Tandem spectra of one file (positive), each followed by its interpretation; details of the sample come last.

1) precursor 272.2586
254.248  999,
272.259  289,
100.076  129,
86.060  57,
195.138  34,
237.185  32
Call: Ion C16H34NO2+, likely [M+H]+ of C16H33NO2; structure open. Observed at 4.2 min.
Peak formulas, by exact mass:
86.060: C4H8NO+
100.076: C5H10NO+
254.248: C16H32NO+ (H2O lost)
272.259: C16H34NO2+ precursor
Ranked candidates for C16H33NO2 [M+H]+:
CCCCCCCCCCCCN1CCOC(O)C1 (in silico) 11%
other 89%

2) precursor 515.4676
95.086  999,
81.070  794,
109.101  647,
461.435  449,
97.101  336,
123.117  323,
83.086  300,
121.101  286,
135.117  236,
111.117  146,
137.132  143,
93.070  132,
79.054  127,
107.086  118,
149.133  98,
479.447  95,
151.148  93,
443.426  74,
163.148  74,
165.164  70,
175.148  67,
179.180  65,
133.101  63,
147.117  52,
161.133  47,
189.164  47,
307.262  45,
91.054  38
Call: Ion C31H63O5+, likely [M+H]+ of C31H62O5; structure open. Observed at 6.3 min.
Peak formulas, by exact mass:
79.054: C6H7+
81.070: C6H9+
83.086: C6H11+
93.070: C7H9+
95.086: C7H11+
97.101: C7H13+
107.086: C8H11+
109.101: C8H13+
111.117: C8H15+
121.101: C9H13+
123.117: C9H15+
133.101: C10H13+
135.117: C10H15+
137.132: C10H17+
147.117: C11H15+
149.133: C11H17+
151.148: C11H19+
161.133: C12H17+
163.148: C12H19+
165.164: C12H21+
175.148: C13H19+
179.180: C13H23+
189.164: C14H21+
443.426: C31H55O+ (H8O4 lost)
461.435: C31H57O2+ (3 H2O lost)
479.447: C31H59O3+ (2 H2O lost)
Ranked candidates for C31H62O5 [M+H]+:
2-[2,2,3,3-tetrakis(2-hydroxyethyl)cyclohenicosyl]ethanol, OCCC1CCCCCCCCCCCCCCCCCCC(CCO)(CCO)C1(CCO)CCO 12%
[2,2,3,3-tetrakis(hydroxymethyl)cyclohexacosyl]methanol, OCC1CCCCCCCCCCCCCCCCCCCCCCCC(CO)(CO)C1(CO)CO 6%
other 82%

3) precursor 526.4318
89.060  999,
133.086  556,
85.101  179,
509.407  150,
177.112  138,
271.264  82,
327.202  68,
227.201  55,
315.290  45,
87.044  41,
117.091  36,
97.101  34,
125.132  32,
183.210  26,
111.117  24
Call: Ion C27H60NO8+, likely [M+NH4]+ of C27H56O8; structure open. Class: Organooxygen compounds. Observed at 6.2 min.
Peak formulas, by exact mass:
85.101: C6H13+
87.044: C4H7O2+
227.201: C14H27O2+
271.264: C17H35O2+
327.202: C14H31O8+
509.407: C27H57O8+ (NH3 lost)
Ranked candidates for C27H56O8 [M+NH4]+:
CCCCCCCCCCCCCOCCOCCOCCOCCOCCOCCOCCO 19%
CCCCCCCCCCCC(C)OCCOCCOCCOCCOCCOCCOCCO (in silico) 10%
other 71%

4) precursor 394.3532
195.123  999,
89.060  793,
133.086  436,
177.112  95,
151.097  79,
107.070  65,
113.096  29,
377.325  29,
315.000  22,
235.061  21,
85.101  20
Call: Ion C21H48NO5+, likely [M+NH4]+ of C21H44O5; structure open. Class: Organooxygen compounds. Observed at 6.2 min.
Peak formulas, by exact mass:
107.070: C4H11O3+
151.097: C6H15O4+
195.123: C8H19O5+
Ranked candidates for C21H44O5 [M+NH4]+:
2-[2-[2-(2-tridecoxyethoxy)ethoxy]ethoxy]ethanol, CCCCCCCCCCCCCOCCOCCOCCOCCO 13%
2-[2-[2-(2-tridecan-7-yloxyethoxy)ethoxy]ethoxy]ethanol, CCCCCCC(CCCCCC)OCCOCCOCCOCCO 6%
CCCCCCCCCCCC(C)OCCOCCOCCOCCO (in silico) 4%
other 77%

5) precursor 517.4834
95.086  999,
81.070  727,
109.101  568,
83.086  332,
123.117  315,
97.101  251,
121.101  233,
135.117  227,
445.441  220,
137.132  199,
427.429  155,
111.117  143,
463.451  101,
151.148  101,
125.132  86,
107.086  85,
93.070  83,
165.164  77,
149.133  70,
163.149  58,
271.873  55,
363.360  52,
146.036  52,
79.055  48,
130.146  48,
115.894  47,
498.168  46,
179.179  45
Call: Ion C31H65O5+, likely [M+H]+ of C31H64O5; structure open. Class: Fatty Acyls. Observed at 7.5 min.
Peak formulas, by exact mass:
79.055: C6H7+
81.070: C6H9+
83.086: C6H11+
93.070: C7H9+
95.086: C7H11+
97.101: C7H13+
107.086: C8H11+
109.101: C8H13+
111.117: C8H15+
121.101: C9H13+
123.117: C9H15+
125.132: C9H17+
135.117: C10H15+
137.132: C10H17+
149.133: C11H17+
151.148: C11H19+
163.149: C12H19+
165.164: C12H21+
179.179: C13H23+
427.429: C31H55+ (H10O5 lost)
445.441: C31H57O+ (H8O4 lost)
463.451: C31H59O2+ (3 H2O lost)

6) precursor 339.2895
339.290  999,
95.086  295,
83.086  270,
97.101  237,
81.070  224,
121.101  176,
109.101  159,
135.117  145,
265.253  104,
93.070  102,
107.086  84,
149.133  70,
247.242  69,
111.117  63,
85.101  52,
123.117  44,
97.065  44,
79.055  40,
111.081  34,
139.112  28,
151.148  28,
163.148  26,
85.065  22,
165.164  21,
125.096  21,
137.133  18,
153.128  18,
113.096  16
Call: Ion formula C21H39O3+; adduct and structure open. Class: Glycerolipids. Observed at 4.8 min.
Peak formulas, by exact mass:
79.055: C6H7+
81.070: C6H9+
83.086: C6H11+
85.065: C5H9O+
85.101: C6H13+
93.070: C7H9+
95.086: C7H11+
97.065: C6H9O+
97.101: C7H13+
107.086: C8H11+
109.101: C8H13+
111.081: C7H11O+
111.117: C8H15+
113.096: C7H13O+
121.101: C9H13+
123.117: C9H15+
125.096: C8H13O+
135.117: C10H15+
137.133: C10H17+
139.112: C9H15O+
149.133: C11H17+
151.148: C11H19+
153.128: C10H17O+
163.148: C12H19+
165.164: C12H21+
247.242: C18H31+ (C3H8O3 lost)
265.253: C18H33O+ (C3H6O2 lost)
339.290: C21H39O3+ precursor

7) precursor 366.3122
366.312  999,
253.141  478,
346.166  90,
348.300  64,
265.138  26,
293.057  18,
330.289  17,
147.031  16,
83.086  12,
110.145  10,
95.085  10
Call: Not annotated. Observed at 4.5 min.

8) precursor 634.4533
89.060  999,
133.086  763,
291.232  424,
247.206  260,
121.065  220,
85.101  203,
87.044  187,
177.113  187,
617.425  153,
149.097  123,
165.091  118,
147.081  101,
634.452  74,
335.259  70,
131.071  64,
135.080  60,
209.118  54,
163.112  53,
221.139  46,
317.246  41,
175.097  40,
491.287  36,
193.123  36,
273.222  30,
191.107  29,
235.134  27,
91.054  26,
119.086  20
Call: Neutral formula C33H60O10 ([M+NH4]+); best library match Nonoxynol-9, SMILES CCCCCCCCCc1ccc(OCCOCCOCCOCCOCCOCCOCCOCCOCCO)cc1. (Phenol ethers). Observed at 5.5 min.
Peak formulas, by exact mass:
85.101: C6H13+ (piece *CCCCCC)
87.044: C4H7O2+
89.060: C4H9O2+ (piece *CCOCCO)
91.054: C7H7+ benzyl/tropylium
119.086: C9H11+
121.065: C8H9O+
131.071: C6H11O3+
133.086: C6H13O3+ (piece *CCOCCOCCO)
135.080: C9H11O+
147.081: C10H11O+
149.097: C10H13O+
163.112: C11H15O+
165.091: C10H13O2+
175.097: C8H15O4+
177.113: C8H17O4+ (piece *CCOCCOCCOCCO)
191.107: C12H15O2+
193.123: C12H17O2+
209.118: C12H17O3+
221.139: C10H21O5+ (piece *CCOCCOCCOCCOCCO)
247.206: C17H27O+ (piece *CCOc1ccc(CCCCCCCCC)cc1)
273.222: C19H29O+
291.232: C19H31O2+ (piece *CCOCCOc1ccc(CCCCCCCCC)cc1)
335.259: C21H35O3+ (piece *CCOCCOCCOc1ccc(CCCCCCCCC)cc1)
491.287: C24H43O10+ (piece *c1ccc(OCCOCCOCCOCCOCCOCCOCCOCCOCCO)cc1)
617.425: C33H61O10+ (NH3 lost)
634.452: C33H64NO10+ precursor

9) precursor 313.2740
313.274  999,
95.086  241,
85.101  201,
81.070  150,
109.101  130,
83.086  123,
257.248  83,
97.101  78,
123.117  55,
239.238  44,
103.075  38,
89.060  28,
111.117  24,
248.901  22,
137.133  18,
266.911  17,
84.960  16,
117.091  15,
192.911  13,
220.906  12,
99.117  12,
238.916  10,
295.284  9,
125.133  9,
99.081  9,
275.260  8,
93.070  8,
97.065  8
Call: Ion formula C19H37O3+; adduct and structure open. Class: Glycerolipids. Observed at 4.7 min.
Peak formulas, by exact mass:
81.070: C6H9+
83.086: C6H11+
85.101: C6H13+
95.086: C7H11+
97.101: C7H13+
99.117: C7H15+
103.075: C5H11O2+
109.101: C8H13+
111.117: C8H15+
117.091: C6H13O2+
123.117: C9H15+
137.133: C10H17+
239.238: C16H31O+ (C3H6O2 lost)
257.248: C16H33O2+ (C3H4O lost)
313.274: C19H37O3+ precursor

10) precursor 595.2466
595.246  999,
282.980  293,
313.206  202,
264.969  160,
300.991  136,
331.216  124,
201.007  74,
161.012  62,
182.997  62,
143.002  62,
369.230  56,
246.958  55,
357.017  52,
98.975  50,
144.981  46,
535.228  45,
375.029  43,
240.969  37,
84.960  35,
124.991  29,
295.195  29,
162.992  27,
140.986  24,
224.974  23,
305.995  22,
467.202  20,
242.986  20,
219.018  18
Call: Unknown. Observed at 4.7 min.

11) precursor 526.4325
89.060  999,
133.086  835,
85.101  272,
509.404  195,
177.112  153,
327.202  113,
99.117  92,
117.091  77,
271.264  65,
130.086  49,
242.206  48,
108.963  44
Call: Ion C27H60NO8+, likely [M+NH4]+ of C27H56O8; structure open. Class: Organooxygen compounds. Observed at 5.9 min.
Peak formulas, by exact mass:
85.101: C6H13+
99.117: C7H15+
117.091: C6H13O2+
271.264: C17H35O2+
327.202: C14H31O8+
509.404: C27H57O8+ (NH3 lost)
Ranked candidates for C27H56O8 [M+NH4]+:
CCCCCCCCCCCCCOCCOCCOCCOCCOCCOCCOCCO 19%
CCCCCCCCCCCC(C)OCCOCCOCCOCCOCCOCCOCCO (in silico) 10%
other 71%

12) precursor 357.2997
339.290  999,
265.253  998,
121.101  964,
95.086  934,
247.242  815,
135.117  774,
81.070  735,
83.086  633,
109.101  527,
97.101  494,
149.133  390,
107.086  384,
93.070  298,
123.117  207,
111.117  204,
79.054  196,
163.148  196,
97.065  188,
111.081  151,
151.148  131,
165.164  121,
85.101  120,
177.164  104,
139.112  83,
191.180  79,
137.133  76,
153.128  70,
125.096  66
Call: C21H40O4, seen as [M+H]+: MG 18:1. The chain is known only by its carbons and double bonds. Compound class: monoacylglycerol. Observed at 4.8 min.
Peak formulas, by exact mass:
81.070: C6H9+
83.086: C6H11+
85.101: C6H13+
93.070: C7H9+
95.086: C7H11+
97.065: C6H9O+
97.101: C7H13+
107.086: C8H11+
109.101: C8H13+
111.081: C7H11O+
111.117: C8H15+
121.101: C9H13+
123.117: C9H15+
125.096: C8H13O+
135.117: C10H15+
137.133: C10H17+
139.112: C9H15O+
149.133: C11H17+
151.148: C11H19+
153.128: C10H17O+
163.148: C12H19+
165.164: C12H21+
177.164: C13H21+
191.180: C14H23+
247.242: C18H31+
265.253: C18H33O+ (C3H8O3 lost)
339.290: C21H39O3+ (H2O lost)

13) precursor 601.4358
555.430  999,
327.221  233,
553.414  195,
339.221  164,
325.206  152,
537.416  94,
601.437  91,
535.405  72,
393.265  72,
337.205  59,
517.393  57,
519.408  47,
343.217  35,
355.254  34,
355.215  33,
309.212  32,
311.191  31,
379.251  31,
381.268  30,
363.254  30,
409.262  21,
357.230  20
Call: Not annotated. Observed at 5.9 min.

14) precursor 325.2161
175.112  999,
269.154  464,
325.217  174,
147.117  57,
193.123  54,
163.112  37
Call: Ion formula C22H29O2+; adduct and structure open. Observed at 7.6 min.
Peak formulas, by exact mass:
147.117: C11H15+
175.112: C12H15O+
193.123: C12H17O2+
269.154: C18H21O2+ (C4H8 lost)
325.217: C22H29O2+ precursor

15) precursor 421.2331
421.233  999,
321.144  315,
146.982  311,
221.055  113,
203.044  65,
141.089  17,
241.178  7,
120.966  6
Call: Ion C18H39NaO7P+, likely [M+Na]+ of C18H39O7P; structure open. Class: Organic phosphoric acids and derivatives. Observed at 5.2 min.
Peak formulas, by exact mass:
141.089: C6H14NaO2+
146.982: C2H5NaO4P+
203.044: C6H13NaO4P+
221.055: C6H15NaO5P+
321.144: C12H27NaO6P+
421.233: C18H39NaO7P+ precursor
Ranked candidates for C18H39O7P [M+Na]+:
Tri(butoxyethyl)phosphate, CCCCOCCOP(=O)(OCCOCCCC)OCCOCCCC 14%
other 86%

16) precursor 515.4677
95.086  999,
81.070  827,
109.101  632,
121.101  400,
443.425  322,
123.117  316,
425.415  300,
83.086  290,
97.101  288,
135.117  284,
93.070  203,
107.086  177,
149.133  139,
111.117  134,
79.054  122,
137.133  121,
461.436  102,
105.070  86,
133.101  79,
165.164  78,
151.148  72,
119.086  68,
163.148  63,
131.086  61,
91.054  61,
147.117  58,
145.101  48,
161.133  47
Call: Ion C31H63O5+, likely [M+H]+ of C31H62O5; structure open. Observed at 5.6 min.
Peak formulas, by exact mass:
79.054: C6H7+
81.070: C6H9+
83.086: C6H11+
91.054: C7H7+
93.070: C7H9+
95.086: C7H11+
97.101: C7H13+
105.070: C8H9+
107.086: C8H11+
109.101: C8H13+
111.117: C8H15+
119.086: C9H11+
121.101: C9H13+
123.117: C9H15+
131.086: C10H11+
133.101: C10H13+
135.117: C10H15+
137.133: C10H17+
145.101: C11H13+
147.117: C11H15+
149.133: C11H17+
151.148: C11H19+
161.133: C12H17+
163.148: C12H19+
165.164: C12H21+
425.415: C31H53+ (H10O5 lost)
443.425: C31H55O+ (H8O4 lost)
461.436: C31H57O2+ (3 H2O lost)
Ranked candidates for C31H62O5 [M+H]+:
2-[2,2,3,3-tetrakis(2-hydroxyethyl)cyclohenicosyl]ethanol, OCCC1CCCCCCCCCCCCCCCCCCC(CCO)(CCO)C1(CCO)CCO 12%
[2,2,3,3-tetrakis(hydroxymethyl)cyclohexacosyl]methanol, OCC1CCCCCCCCCCCCCCCCCCCCCCCC(CO)(CO)C1(CO)CO 6%
other 82%

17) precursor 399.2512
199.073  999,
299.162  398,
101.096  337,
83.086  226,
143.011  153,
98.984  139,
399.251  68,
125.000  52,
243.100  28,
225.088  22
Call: [M+H]+ of Tri(butoxyethyl)phosphate (C18H39O7P); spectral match. CCCCOCCOP(=O)(OCCOCCCC)OCCOCCCC. Class: Organic phosphoric acids and derivatives. Observed at 5.2 min.
Peak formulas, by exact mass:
83.086: C6H11+
98.984: H4O4P+
101.096: C6H13O+ (piece *CCOCCCC)
125.000: C2H6O4P+
143.011: C2H8O5P+
199.073: C6H16O5P+
225.088: C8H18O5P+
243.100: C8H20O6P+
299.162: C12H28O6P+ (piece *OP(=O)(OCCOCCCC)OCCOCCCC)
399.251: C18H40O7P+ precursor

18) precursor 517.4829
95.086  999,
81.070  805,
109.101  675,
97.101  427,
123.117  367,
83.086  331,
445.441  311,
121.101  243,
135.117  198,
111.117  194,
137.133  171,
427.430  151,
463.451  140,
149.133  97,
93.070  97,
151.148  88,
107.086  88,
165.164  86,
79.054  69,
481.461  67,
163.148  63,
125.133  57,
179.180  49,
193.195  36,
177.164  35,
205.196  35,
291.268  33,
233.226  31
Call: Ion C31H65O5+, likely [M+H]+ of C31H64O5; structure open. Class: Fatty Acyls. Observed at 5.9 min.
Peak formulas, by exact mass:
79.054: C6H7+
81.070: C6H9+
83.086: C6H11+
93.070: C7H9+
95.086: C7H11+
97.101: C7H13+
107.086: C8H11+
109.101: C8H13+
111.117: C8H15+
121.101: C9H13+
123.117: C9H15+
125.133: C9H17+
135.117: C10H15+
137.133: C10H17+
149.133: C11H17+
151.148: C11H19+
163.148: C12H19+
165.164: C12H21+
179.180: C13H23+
427.430: C31H55+ (H10O5 lost)
445.441: C31H57O+ (H8O4 lost)
463.451: C31H59O2+ (3 H2O lost)
481.461: C31H61O3+ (2 H2O lost)

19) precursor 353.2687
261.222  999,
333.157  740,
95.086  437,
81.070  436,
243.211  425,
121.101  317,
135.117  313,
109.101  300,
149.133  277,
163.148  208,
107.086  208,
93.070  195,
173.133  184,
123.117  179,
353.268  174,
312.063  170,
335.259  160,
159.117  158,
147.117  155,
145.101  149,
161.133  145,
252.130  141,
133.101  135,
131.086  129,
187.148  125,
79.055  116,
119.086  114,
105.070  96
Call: Ion formula C21H37O4+; adduct and structure open. Observed at 4.4 min.
Peak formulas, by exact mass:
79.055: C6H7+
81.070: C6H9+
93.070: C7H9+
95.086: C7H11+
105.070: C8H9+
107.086: C8H11+
109.101: C8H13+
119.086: C9H11+
121.101: C9H13+
123.117: C9H15+
131.086: C10H11+
133.101: C10H13+
135.117: C10H15+
145.101: C11H13+
147.117: C11H15+
149.133: C11H17+
159.117: C12H15+
161.133: C12H17+
163.148: C12H19+
173.133: C13H17+
187.148: C14H19+
243.211: C18H27+
261.222: C18H29O+ (C3H8O3 lost)
335.259: C21H35O3+ (H2O lost)
353.268: C21H37O4+ precursor

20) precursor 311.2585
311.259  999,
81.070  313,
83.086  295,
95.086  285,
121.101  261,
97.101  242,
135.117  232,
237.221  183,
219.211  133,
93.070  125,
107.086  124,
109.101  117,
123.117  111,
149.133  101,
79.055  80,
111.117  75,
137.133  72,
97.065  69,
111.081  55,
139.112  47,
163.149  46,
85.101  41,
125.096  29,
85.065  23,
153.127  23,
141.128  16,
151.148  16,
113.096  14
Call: Ion formula C19H35O3+; adduct and structure open. Class: Glycerolipids. Possibly formed in the source. Observed at 4.5 min.
Peak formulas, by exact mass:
79.055: C6H7+
81.070: C6H9+
83.086: C6H11+
85.065: C5H9O+
85.101: C6H13+
93.070: C7H9+
95.086: C7H11+
97.065: C6H9O+
97.101: C7H13+
107.086: C8H11+
109.101: C8H13+
111.081: C7H11O+
111.117: C8H15+
113.096: C7H13O+
121.101: C9H13+
123.117: C9H15+
125.096: C8H13O+
135.117: C10H15+
137.133: C10H17+
139.112: C9H15O+
141.128: C9H17O+
149.133: C11H17+
151.148: C11H19+
153.127: C10H17O+
163.149: C12H19+
219.211: C16H27+ (C3H8O3 lost)
237.221: C16H29O+ (C3H6O2 lost)
311.259: C19H35O3+ precursor

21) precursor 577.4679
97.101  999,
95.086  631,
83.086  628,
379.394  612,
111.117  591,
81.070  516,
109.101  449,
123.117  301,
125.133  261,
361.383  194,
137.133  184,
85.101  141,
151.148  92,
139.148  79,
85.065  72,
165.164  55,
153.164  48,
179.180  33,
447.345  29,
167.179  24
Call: Level 3: C32H64O8 | [M+H]+ | CC(O)CCCCCCCCCCCCCCCCCCCCCC(O)CCOC1OC(CO)C(O)C(O)C1O or isomer Branching and double-bond position are not determined by this spectrum. Belongs to Lipids and lipid-like molecules > Fatty Acyls. Observed at 6.2 min.
Peak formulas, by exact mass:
95.086: C7H11+
97.101: C7H13+
109.101: C8H13+
111.117: C8H15+
123.117: C9H15+
125.133: C9H17+
137.133: C10H17+
139.148: C10H19+
151.148: C11H19+
153.164: C11H21+
165.164: C12H21+
167.179: C12H23+
179.180: C13H23+
379.394: C26H51O+

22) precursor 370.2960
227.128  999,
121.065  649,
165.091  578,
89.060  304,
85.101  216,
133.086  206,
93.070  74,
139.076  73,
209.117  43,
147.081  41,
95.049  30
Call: Ion C21H40NO4+, likely [M+NH4]+ of C21H36O4; structure open. Class: Phenol ethers. Observed at 5.6 min.
Peak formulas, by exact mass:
85.101: C6H13+
93.070: C7H9+
121.065: C8H9O+
139.076: C8H11O2+
147.081: C10H11O+
165.091: C10H13O2+
227.128: C12H19O4+
Ranked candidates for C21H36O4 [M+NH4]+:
CCCCCCC(C)(C)c1ccc(OCCOCCOCCO)cc1 29%
other 71%

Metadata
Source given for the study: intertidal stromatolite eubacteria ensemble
Acquired on: Q Exactive
Preparation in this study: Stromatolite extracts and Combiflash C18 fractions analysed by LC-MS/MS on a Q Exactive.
Setting: intertidal pool
Title: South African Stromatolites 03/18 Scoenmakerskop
